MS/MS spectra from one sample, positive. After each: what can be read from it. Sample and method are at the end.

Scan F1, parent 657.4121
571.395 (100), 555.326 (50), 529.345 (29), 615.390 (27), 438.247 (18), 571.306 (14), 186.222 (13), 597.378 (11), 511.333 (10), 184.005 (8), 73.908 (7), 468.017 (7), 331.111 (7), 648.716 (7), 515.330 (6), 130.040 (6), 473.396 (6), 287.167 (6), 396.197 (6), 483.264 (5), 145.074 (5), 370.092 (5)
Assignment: Unknown. It comes off at 22.4 min.

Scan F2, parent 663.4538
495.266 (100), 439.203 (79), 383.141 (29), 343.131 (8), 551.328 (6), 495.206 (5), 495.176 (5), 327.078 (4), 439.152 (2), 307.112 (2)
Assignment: No confident match or formula. It comes off at 22.9 min.

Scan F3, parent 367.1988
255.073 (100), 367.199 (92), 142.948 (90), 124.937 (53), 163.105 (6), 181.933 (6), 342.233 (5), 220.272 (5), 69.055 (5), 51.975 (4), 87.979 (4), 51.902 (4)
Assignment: No confident match or formula. It comes off at 23.0 min.

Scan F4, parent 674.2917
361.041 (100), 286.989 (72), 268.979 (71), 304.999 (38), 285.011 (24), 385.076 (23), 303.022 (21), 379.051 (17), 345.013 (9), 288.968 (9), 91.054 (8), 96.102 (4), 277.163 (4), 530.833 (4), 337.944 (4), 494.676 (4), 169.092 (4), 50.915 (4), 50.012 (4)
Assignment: No annotation. It comes off at 23.1 min.

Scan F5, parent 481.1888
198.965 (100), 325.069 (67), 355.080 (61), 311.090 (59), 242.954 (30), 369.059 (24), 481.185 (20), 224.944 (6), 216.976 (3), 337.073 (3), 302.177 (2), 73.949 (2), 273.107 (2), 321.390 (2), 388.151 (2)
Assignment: No confident match or formula. It comes off at 23.1 min.

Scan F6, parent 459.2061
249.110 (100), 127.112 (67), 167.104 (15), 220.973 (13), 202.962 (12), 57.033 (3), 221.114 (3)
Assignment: No annotation. It comes off at 23.2 min.

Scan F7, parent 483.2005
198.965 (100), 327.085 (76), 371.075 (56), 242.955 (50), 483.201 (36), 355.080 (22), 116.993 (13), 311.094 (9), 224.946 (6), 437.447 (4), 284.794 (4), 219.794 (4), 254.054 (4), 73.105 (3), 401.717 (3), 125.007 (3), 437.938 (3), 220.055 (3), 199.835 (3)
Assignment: No annotation. It comes off at 23.3 min.

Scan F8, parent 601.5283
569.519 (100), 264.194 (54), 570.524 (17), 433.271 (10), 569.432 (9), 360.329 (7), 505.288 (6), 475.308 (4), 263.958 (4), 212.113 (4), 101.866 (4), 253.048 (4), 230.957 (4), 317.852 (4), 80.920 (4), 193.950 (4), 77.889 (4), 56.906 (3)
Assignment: No confident match or formula. It comes off at 23.3 min.

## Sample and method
Instrument: Q Exactive
This injection: run type: blank
Title: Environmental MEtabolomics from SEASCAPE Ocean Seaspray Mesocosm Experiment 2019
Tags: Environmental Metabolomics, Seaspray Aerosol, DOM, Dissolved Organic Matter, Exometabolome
